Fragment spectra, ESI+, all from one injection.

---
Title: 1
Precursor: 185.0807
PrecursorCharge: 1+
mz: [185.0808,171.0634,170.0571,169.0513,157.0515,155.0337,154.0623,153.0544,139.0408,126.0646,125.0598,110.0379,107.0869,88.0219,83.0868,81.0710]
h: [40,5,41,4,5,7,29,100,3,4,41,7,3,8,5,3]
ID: Likely formula C9H12O4 ([M+H]+, ion C9H13O4+). Class: Phenols. It comes off at 0.2 min.
Peak formulas, by exact mass: 125.0598 = C7H9O2+ (C2H4O2 lost); 153.0544 = C8H9O3+ (CH4O lost); 154.0623 = C8H10O3+•; 155.0337 = C7H7O4+ (C2H6 lost); 170.0571 = C8H10O4+•; 185.0808 = C9H13O4+ (precursor)

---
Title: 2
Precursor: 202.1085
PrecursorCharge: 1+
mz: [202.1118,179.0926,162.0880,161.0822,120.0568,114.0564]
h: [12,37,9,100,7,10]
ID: Ion formula C10H12N5+; adduct and structure open. It comes off at 0.2 min.
Peak formulas, by exact mass: 161.0822 = C8H9N4+ (C2H3N lost)

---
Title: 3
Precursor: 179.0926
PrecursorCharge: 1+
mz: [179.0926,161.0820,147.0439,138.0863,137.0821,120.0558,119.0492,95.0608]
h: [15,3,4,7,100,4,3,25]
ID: Ion formula C8H11N4O+; adduct and structure open. It comes off at 0.2 min.
Peak formulas, by exact mass: 95.0608 = C5H7N2+ (C3H4N2O lost); 120.0558 = C6H6N3+ (C2H5NO lost); 137.0821 = C6H9N4+ (C2H2O lost); 179.0926 = C8H11N4O+ (precursor)

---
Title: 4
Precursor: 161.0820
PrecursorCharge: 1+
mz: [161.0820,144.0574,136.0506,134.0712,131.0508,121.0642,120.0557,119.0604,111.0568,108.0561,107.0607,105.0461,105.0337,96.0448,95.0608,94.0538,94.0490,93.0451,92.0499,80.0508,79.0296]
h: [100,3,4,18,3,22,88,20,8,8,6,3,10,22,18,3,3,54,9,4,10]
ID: Ion formula C8H9N4+; adduct and structure open. It comes off at 0.4 min.
Peak formulas, by exact mass: 79.0296 = C4H3N2+ (C4H6N2 lost); 92.0499 = C6H6N+ (C2H3N3 lost); 93.0451 = C5H5N2+ (C3H4N2 lost); 95.0608 = C5H7N2+ (C3H2N2 lost); 107.0607 = C6H7N2+ (C2H2N2 lost); 108.0561 = C5H6N3+ (C3H3N lost); 119.0604 = C7H7N2+ (CH2N2 lost); 120.0557 = C6H6N3+ (C2H3N lost); 121.0642 = C6H7N3+•; 134.0712 = C7H8N3+ (HCN lost); 161.0820 = C8H9N4+ (precursor)

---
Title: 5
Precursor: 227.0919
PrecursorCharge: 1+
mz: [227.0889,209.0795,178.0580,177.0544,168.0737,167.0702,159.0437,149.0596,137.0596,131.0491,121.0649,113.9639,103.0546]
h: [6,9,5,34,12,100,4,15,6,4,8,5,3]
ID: Likely formula C11H14O5 ([M+H]+, ion C11H15O5+). It comes off at 0.5 min.
Peak formulas, by exact mass: 121.0649 = C8H9O+ (C3H6O4 lost); 131.0491 = C9H7O+ (C2H8O4 lost); 137.0596 = C8H9O2+ (C3H6O3 lost); 149.0596 = C9H9O2+ (C2H6O3 lost); 159.0437 = C10H7O2+ (CH8O3 lost); 167.0702 = C9H11O3+ (C2H4O2 lost); 177.0544 = C10H9O3+ (CH6O2 lost); 227.0889 = C11H15O5+ (precursor)

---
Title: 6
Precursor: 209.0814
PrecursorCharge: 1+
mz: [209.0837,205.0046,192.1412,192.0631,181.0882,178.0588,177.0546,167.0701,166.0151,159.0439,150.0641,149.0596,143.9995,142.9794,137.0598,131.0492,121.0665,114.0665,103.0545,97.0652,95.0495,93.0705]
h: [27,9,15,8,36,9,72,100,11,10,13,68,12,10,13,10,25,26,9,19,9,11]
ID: Ion formula C11H13O4+; adduct and structure open. It comes off at 0.5 min.
Peak formulas, by exact mass: 93.0705 = C7H9+ (C4H4O4 lost); 95.0495 = C6H7O+ (C5H6O3 lost); 97.0652 = C6H9O+ (C5H4O3 lost); 103.0545 = C8H7+ (C3H6O4 lost); 131.0492 = C9H7O+ (C2H6O3 lost); 137.0598 = C8H9O2+ (C3H4O2 lost); 149.0596 = C9H9O2+ (C2H4O2 lost); 159.0439 = C10H7O2+ (CH6O2 lost); 167.0701 = C9H11O3+ (C2H2O lost); 177.0546 = C10H9O3+ (CH4O lost)

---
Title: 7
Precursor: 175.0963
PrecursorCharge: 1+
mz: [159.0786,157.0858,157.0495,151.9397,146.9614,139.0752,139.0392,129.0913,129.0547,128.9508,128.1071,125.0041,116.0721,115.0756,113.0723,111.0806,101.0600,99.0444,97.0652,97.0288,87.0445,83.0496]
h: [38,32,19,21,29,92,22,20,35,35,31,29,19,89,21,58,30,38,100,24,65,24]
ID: Likely formula C8H14O4 ([M+H]+, ion C8H15O4+). It comes off at 0.5 min.
Peak formulas, by exact mass: 83.0496 = C5H7O+ (C3H8O3 lost); 87.0445 = C4H7O2+ (C4H8O2 lost); 97.0288 = C5H5O2+ (C3H10O2 lost); 97.0652 = C6H9O+ (C2H6O3 lost); 99.0444 = C5H7O2+ (C3H8O2 lost); 101.0600 = C5H9O2+ (C3H6O2 lost); 111.0806 = C7H11O+ (CH2O2 + H2O lost); 115.0756 = C6H11O2+ (C2H4O2 lost); 129.0547 = C6H9O3+ (C2H6O lost); 129.0913 = C7H13O2+ (CH2O2 lost); 139.0752 = C8H11O2+ (2 H2O lost); 157.0858 = C8H13O3+ (H2O lost)

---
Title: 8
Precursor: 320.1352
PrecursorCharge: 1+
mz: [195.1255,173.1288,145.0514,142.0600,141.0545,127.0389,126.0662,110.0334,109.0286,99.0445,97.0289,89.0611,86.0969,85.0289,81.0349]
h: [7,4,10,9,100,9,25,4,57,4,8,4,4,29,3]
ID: Likely formula C13H18O8 ([M+NH4]+, ion C13H22NO8+). Class: Organooxygen compounds. It comes off at 0.6 min.
Peak formulas, by exact mass: 85.0289 = C4H5O2+; 97.0289 = C5H5O2+; 109.0286 = C6H5O2+; 127.0389 = C6H7O3+ (C7H15NO5 lost); 141.0545 = C7H9O3+ (C6H13NO5 lost)
Chance of each structure for C13H18O8 [M+NH4]+: Methoxybenzenediol + O-Hex, COc1cc(O)ccc1OC1OC(CO)C(O)C(O)C1O (26%); COc1cc(O)cc(OC2OC(CO)C(O)C(O)C2O)c1 (13%); Tachioside, COc1cc(OC2OC(CO)C(O)C(O)C2O)ccc1O (12%); COc1ccc(O)c(OC2OC(CO)C(O)C(O)C2O)c1 (7%); COc1c(O)cccc1OC1OC(CO)C(O)C(O)C1O (6%); not listed (36%)

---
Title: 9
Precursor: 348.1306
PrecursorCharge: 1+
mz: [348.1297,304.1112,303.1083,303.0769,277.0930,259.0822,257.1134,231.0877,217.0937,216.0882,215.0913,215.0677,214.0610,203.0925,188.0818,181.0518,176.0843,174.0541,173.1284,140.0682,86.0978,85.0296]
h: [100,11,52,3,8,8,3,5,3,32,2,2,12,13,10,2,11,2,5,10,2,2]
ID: [M+H]+ of C15H17N5O5: Kinetin Riboside, OCC1OC(n2cnc3c(NCc4ccco4)ncnc32)C(O)C1O, or an isomer much like it. It comes off at 0.6 min.
Peak formulas, by exact mass: 188.0818 = C10H10N3O+ (C5H8N2O4 lost); 203.0925 = C10H11N4O+ (C5H7NO4 lost); 214.0610 = C11H8N3O2+ (C4H10N2O3 lost); 215.0913 = C10H15O5+ (C5H3N5 lost); 216.0882 = C10H10N5O+ (C5H8O4 lost); 231.0877 = C11H11N4O2+ (C4H7NO3 lost); 259.0822 = C12H11N4O3+ (C3H7NO2 lost); 277.0930 = C12H13N4O4+ (C3H5NO lost); 303.1083 = C14H15N4O4+ (CH3NO lost); 348.1297 = C15H18N5O5+ (precursor)
Chance of each structure for C15H17N5O5 [M+H]+: Kinetin Riboside, OCC1OC(n2cnc3c(NCc4ccco4)ncnc32)C(O)C1O (48%); CC#Cc1nc(N)c2c(C(N)=O)cn(C3OC(CO)C(O)C3O)c2n1 (6%); not listed (46%)

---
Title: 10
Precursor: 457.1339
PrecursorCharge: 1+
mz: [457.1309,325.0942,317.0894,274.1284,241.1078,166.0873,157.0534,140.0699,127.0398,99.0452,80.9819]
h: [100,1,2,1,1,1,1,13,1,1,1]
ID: No annotation. It comes off at 0.6 min.

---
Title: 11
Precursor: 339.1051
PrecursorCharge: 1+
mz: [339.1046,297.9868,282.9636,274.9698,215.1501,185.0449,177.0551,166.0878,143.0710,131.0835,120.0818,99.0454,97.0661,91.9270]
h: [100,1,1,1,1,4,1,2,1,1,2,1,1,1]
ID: No confident match or formula. It comes off at 0.6 min.

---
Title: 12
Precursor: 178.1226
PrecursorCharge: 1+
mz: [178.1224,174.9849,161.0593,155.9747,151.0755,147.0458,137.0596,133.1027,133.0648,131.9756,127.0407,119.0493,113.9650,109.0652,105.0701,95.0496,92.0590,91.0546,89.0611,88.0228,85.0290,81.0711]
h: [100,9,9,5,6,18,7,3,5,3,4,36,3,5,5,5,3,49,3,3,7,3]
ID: Ion formula C11H16NO+; adduct and structure open. It comes off at 0.6 min.
Peak formulas, by exact mass: 91.0546 = C7H7+ (C4H9NO lost); 95.0496 = C6H7O+ (C5H9N lost); 105.0701 = C8H9+ (C3H7NO lost); 109.0652 = C7H9O+ (C4H7N lost); 119.0493 = C8H7O+ (C3H9N lost); 133.0648 = C9H9O+ (C2H7N lost); 178.1224 = C11H16NO+ (precursor)

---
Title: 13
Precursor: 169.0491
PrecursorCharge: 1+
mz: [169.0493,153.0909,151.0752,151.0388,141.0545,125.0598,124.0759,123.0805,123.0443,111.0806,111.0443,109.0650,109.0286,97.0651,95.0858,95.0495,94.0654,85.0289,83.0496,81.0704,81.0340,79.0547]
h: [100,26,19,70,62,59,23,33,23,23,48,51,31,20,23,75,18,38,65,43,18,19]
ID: Ion formula C8H9O4+; adduct and structure open. It comes off at 0.6 min.
Peak formulas, by exact mass: 79.0547 = C6H7+ (C2H2O4 lost); 81.0340 = C5H5O+ (C3H4O3 lost); 81.0704 = C6H9+ (C2O4 lost); 83.0496 = C5H7O+ (C3H2O3 lost); 85.0289 = C4H5O2+ (C4H4O2 lost); 95.0495 = C6H7O+ (C2H2O3 lost); 97.0651 = C6H9O+ (C2O3 lost); 109.0286 = C6H5O2+ (C2H4O2 lost); 111.0443 = C6H7O2+ (C2H2O2 lost); 123.0443 = C7H7O2+ (CH2O2 lost); 125.0598 = C7H9O2+ (CO2 lost); 141.0545 = C7H9O3+ (CO lost); 151.0388 = C8H7O3+ (H2O lost); 169.0493 = C8H9O4+ (precursor)

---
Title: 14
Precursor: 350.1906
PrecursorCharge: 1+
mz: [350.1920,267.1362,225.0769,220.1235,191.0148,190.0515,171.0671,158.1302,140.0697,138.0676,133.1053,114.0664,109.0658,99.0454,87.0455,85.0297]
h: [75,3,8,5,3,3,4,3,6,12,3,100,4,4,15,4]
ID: No annotation. It comes off at 0.7 min.

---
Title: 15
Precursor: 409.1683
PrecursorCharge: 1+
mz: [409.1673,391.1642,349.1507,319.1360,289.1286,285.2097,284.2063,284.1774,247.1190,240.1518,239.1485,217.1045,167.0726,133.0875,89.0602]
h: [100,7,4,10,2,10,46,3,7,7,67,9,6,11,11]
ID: No confident match or formula. It comes off at 0.7 min.

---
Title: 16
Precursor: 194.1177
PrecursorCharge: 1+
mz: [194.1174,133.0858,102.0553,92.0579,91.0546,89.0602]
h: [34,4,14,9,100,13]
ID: Ion formula C11H16NO2+; adduct and structure open. It comes off at 0.7 min.
Peak formulas, by exact mass: 91.0546 = C7H7+ (C4H9NO2 lost); 102.0553 = C4H8NO2+ (C7H8 lost); 194.1174 = C11H16NO2+ (precursor)

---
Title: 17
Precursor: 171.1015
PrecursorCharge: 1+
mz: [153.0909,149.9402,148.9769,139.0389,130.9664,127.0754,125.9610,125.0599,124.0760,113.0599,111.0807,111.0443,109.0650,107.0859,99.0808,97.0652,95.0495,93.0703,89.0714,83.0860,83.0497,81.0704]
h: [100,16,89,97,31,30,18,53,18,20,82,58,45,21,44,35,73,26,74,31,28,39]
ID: Likely formula C9H14O3 ([M+H]+, ion C9H15O3+). It comes off at 0.7 min.
Peak formulas, by exact mass: 81.0704 = C6H9+ (C3H6O3 lost); 83.0497 = C5H7O+ (C4H8O2 lost); 83.0860 = C6H11+ (C3H4O3 lost); 93.0703 = C7H9+ (C2H6O3 lost); 95.0495 = C6H7O+ (C3H8O2 lost); 97.0652 = C6H9O+ (C3H6O2 lost); 99.0808 = C6H11O+ (C3H4O2 lost); 107.0859 = C8H11+ (CH2O2 + H2O lost); 109.0650 = C7H9O+ (C2H6O2 lost); 111.0443 = C6H7O2+ (C3H8O lost); 111.0807 = C7H11O+ (C2H4O2 lost); 113.0599 = C6H9O2+ (C3H6O lost); 125.0599 = C7H9O2+ (C2H6O lost); 127.0754 = C7H11O2+ (C2H4O lost); 153.0909 = C9H13O2+ (H2O lost)

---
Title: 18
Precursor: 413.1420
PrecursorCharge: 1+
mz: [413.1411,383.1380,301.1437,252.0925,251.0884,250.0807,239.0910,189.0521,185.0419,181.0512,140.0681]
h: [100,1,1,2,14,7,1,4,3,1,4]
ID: Likely formula C17H26O10 ([M+Na]+, ion C17H26NaO10+). It comes off at 0.8 min.
Peak formulas, by exact mass: 185.0419 = C6H10NaO5+; 189.0521 = C9H10NaO3+; 250.0807 = C11H15NaO5+•; 251.0884 = C11H16NaO5+ (C6H10O5 lost); 413.1411 = C17H26NaO10+ (precursor)
Chance of each structure for C17H26O10 [M+Na]+: COc1cc(CC(O)CO)cc(OC)c1OC1OC(CO)C(O)C(O)C1O (48%); not listed (52%)

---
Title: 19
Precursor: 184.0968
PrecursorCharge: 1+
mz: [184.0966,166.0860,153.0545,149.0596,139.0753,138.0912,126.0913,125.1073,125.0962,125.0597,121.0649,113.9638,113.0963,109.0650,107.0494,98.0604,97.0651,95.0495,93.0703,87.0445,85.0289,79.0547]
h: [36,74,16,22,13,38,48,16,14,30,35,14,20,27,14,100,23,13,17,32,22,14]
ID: Ion formula C9H14NO3+; adduct and structure open. It comes off at 0.8 min.
Peak formulas, by exact mass: 79.0547 = C6H7+ (C3H7NO3 lost); 85.0289 = C4H5O2+ (C5H9NO lost); 87.0445 = C4H7O2+ (C5H7NO lost); 93.0703 = C7H9+ (C2H5NO3 lost); 95.0495 = C6H7O+ (C3H7NO2 lost); 97.0651 = C6H9O+ (C3H5NO2 lost); 98.0604 = C5H8NO+ (C4H6O2 lost); 107.0494 = C7H7O+ (C2H7NO2 lost); 109.0650 = C7H9O+ (C2H5NO2 lost); 113.0963 = C7H13O+ (C2HNO2 lost); 121.0649 = C8H9O+ (CH5NO2 lost); 125.0597 = C7H9O2+ (C2H5NO lost); 125.0962 = C8H13O+ (CHNO2 lost); 126.0913 = C7H12NO+ (C2H2O2 lost); 138.0912 = C8H12NO+ (CH2O2 lost); 139.0753 = C8H11O2+ (CH3NO lost); 149.0596 = C9H9O2+ (H2O + NH3 lost); 153.0545 = C8H9O3+ (CH5N lost); 166.0860 = C9H12NO2+ (H2O lost); 184.0966 = C9H14NO3+ (precursor)

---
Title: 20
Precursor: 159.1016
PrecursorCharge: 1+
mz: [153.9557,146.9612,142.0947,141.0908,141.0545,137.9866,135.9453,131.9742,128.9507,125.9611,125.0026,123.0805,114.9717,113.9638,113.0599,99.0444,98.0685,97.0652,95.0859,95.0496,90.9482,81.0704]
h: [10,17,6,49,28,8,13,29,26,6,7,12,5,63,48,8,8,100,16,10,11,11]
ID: Likely formula C8H14O3 ([M+H]+, ion C8H15O3+). It comes off at 0.8 min.
Peak formulas, by exact mass: 81.0704 = C6H9+ (C2H6O3 lost); 95.0496 = C6H7O+ (C2H8O2 lost); 95.0859 = C7H11+ (CH2O2 + H2O lost); 97.0652 = C6H9O+ (C2H6O2 lost); 99.0444 = C5H7O2+ (C3H8O lost); 113.0599 = C6H9O2+ (C2H6O lost); 123.0805 = C8H11O+ (2 H2O lost); 141.0908 = C8H13O2+ (H2O lost)

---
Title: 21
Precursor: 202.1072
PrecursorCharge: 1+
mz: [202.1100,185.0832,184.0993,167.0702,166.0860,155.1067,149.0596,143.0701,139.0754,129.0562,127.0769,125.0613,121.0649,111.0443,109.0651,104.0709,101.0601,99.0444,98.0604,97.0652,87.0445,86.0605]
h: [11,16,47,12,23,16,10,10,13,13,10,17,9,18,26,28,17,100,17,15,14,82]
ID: Ion formula C9H16NO4+; adduct and structure open. Possibly formed in the source. It comes off at 0.8 min.
Peak formulas, by exact mass: 86.0605 = C4H8NO+ (C5H8O3 lost); 87.0445 = C4H7O2+ (C5H9NO2 lost); 97.0652 = C6H9O+ (C3H7NO3 lost); 98.0604 = C5H8NO+ (C4H8O3 lost); 99.0444 = C5H7O2+ (C4H9NO2 lost); 101.0601 = C5H9O2+ (C4H7NO2 lost); 104.0709 = C4H10NO2+ (C5H6O2 lost); 109.0651 = C7H9O+ (C2H7NO3 lost); 111.0443 = C6H7O2+ (C3H9NO2 lost); 121.0649 = C8H9O+ (CH7NO3 lost); 139.0754 = C8H11O2+ (CH5NO2 lost); 143.0701 = C7H11O3+ (C2H5NO lost); 149.0596 = C9H9O2+ (2 H2O + NH3 lost); 166.0860 = C9H12NO2+ (2 H2O lost); 167.0702 = C9H11O3+ (H2O + NH3 lost)

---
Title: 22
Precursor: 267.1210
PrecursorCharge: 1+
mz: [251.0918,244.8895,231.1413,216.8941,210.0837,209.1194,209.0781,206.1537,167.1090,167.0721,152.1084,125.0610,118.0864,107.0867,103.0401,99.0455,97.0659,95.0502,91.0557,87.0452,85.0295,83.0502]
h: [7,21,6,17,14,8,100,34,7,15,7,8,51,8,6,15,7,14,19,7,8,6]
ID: Unassigned. It comes off at 0.8 min.

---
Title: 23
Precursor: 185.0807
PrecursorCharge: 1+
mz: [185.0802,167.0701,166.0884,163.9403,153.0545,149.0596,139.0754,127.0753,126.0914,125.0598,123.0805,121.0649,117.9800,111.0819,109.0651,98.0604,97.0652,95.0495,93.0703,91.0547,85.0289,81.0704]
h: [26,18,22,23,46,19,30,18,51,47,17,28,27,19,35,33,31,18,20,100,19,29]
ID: Ion formula C9H13O4+; adduct and structure open. May be an in-source fragment of scan 21. It comes off at 0.8 min.
Peak formulas, by exact mass: 81.0704 = C6H9+ (C3H4O4 lost); 85.0289 = C4H5O2+ (C5H8O2 lost); 91.0547 = C7H7+ (C2H6O4 lost); 93.0703 = C7H9+ (C2H4O4 lost); 95.0495 = C6H7O+ (C3H6O3 lost); 97.0652 = C6H9O+ (C3H4O3 lost); 109.0651 = C7H9O+ (C2H4O3 lost); 121.0649 = C8H9O+ (CH2O2 + H2O lost); 123.0805 = C8H11O+ (CH2O3 lost); 125.0598 = C7H9O2+ (C2H4O2 lost); 127.0753 = C7H11O2+ (C2H2O2 lost); 139.0754 = C8H11O2+ (CH2O2 lost); 149.0596 = C9H9O2+ (2 H2O lost); 153.0545 = C8H9O3+ (CH4O lost); 167.0701 = C9H11O3+ (H2O lost); 185.0802 = C9H13O4+ (precursor)

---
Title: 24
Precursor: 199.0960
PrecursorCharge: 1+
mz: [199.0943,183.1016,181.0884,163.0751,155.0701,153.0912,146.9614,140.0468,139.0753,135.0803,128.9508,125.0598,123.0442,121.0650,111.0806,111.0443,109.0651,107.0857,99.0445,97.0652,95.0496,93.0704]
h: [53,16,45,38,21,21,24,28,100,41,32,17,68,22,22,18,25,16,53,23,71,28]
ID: Unknown. It comes off at 0.8 min.

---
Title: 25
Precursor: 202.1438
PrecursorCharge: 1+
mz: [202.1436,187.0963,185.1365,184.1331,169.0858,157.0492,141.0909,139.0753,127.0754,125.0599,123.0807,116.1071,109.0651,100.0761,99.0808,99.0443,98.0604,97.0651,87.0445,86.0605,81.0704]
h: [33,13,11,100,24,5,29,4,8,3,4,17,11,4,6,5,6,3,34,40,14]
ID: Likely formula C10H19NO3 ([M+H]+, ion C10H20NO3+). It comes off at 0.9 min.
Peak formulas, by exact mass: 81.0704 = C6H9+ (C4H11NO3 lost); 86.0605 = C4H8NO+ (C6H12O2 lost); 87.0445 = C4H7O2+ (C6H13NO lost); 98.0604 = C5H8NO+ (C5H12O2 lost); 99.0443 = C5H7O2+ (C5H13NO lost); 99.0808 = C6H11O+ (C4H9NO2 lost); 100.0761 = C5H10NO+ (C5H10O2 lost); 109.0651 = C7H9O+ (C3H11NO2 lost); 116.1071 = C6H14NO+ (C4H6O2 lost); 123.0807 = C8H11O+ (C2H9NO2 lost); 127.0754 = C7H11O2+ (C3H9NO lost); 139.0753 = C8H11O2+ (C2H9NO lost); 141.0909 = C8H13O2+ (C2H7NO lost); 184.1331 = C10H18NO2+ (H2O lost); 202.1436 = C10H20NO3+ (precursor)

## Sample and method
Source given for the study: drinking fountain
Mass spectrometer: Q Exactive
Preparation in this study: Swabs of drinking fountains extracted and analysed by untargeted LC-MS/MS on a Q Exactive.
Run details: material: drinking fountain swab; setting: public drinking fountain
Dataset: Wide MS Course Human Habitat Group 5
